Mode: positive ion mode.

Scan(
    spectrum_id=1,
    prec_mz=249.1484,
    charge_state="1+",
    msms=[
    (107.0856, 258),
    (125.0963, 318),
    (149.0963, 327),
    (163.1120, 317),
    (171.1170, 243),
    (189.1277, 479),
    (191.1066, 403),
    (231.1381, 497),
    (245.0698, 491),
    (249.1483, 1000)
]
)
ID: Ion formula C15H21O3+; adduct and structure open. RT 166 s.
Peaks: 107.0856: C8H11+ | 163.1120: C11H15O+ (C4H6O2 lost) | 171.1170: C13H15+ (C2H6O3 lost) | 189.1277: C13H17O+ (C2H4O2 lost) | 191.1066: C12H15O2+ (C3H6O lost) | 231.1381: C15H19O2+ (H2O lost) | 249.1483: C15H21O3+ precursor

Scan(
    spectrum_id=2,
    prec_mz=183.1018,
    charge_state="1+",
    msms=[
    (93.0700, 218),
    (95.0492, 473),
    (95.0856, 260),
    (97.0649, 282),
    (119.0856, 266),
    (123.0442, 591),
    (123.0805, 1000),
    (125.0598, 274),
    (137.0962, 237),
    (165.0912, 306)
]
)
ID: Ion formula C10H15O3+; adduct and structure open. RT 168 s.
Peaks: 93.0700: C7H9+ (C3H6O3 lost) | 95.0492: C6H7O+ (C4H8O2 lost) | 95.0856: C7H11+ (C3H4O3 lost) | 97.0649: C6H9O+ (C4H6O2 lost) | 119.0856: C9H11+ (CH2O2 + H2O lost) | 123.0442: C7H7O2+ (C3H8O lost) | 125.0598: C7H9O2+ (C3H6O lost) | 137.0962: C9H13O+ (CH2O2 lost) | 165.0912: C10H13O2+ (H2O lost)

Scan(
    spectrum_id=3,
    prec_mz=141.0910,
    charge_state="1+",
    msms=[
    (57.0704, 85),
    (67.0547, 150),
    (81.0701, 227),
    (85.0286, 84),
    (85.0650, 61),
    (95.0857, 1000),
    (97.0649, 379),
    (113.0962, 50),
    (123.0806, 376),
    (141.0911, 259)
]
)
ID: Ion formula C8H13O2+; adduct and structure open. RT 169 s.
Peaks: 57.0704: C4H9+ (C4H4O2 lost) | 67.0547: C5H7+ (C3H6O2 lost) | 81.0701: C6H9+ (C2H4O2 lost) | 85.0286: C4H5O2+ (C4H8 lost) | 85.0650: C5H9O+ (C3H4O lost) | 95.0857: C7H11+ (CH2O2 lost) | 97.0649: C6H9O+ (C2H4O lost) | 113.0962: C7H13O+ (CO lost) | 141.0911: C8H13O2+ precursor

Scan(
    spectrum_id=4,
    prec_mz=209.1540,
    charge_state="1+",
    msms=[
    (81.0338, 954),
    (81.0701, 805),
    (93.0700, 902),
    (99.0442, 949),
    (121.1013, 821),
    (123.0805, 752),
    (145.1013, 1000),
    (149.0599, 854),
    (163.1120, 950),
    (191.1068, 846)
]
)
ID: Ion formula C13H21O2+; adduct and structure open. RT 169 s.
Peaks: 81.0338: C5H5O+ | 81.0701: C6H9+ | 93.0700: C7H9+ | 99.0442: C5H7O2+ | 145.1013: C11H13+ (C2H8O2 lost) | 163.1120: C11H15O+ (C2H6O lost)

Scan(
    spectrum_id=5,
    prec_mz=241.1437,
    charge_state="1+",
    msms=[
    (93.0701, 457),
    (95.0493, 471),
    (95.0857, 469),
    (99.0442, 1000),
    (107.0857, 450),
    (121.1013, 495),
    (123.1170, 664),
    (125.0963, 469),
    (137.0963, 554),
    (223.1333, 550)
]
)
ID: Ion formula C13H21O4+; adduct and structure open. RT 170 s.
Peaks: 93.0701: C7H9+ | 95.0493: C6H7O+ | 95.0857: C7H11+ | 99.0442: C5H7O2+ | 107.0857: C8H11+ | 123.1170: C9H15+ | 137.0963: C9H13O+ | 223.1333: C13H19O3+ (H2O lost)

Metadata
Organism: Homo sapiens
Instrument: Q Exactive
Sample metadata: extract: ethanol-water (9:1); clinical group: healthy; method: C18 positive ESI, Q Exactive; material: anal region
Data set: Amerindians UrbanizationGradient
Repository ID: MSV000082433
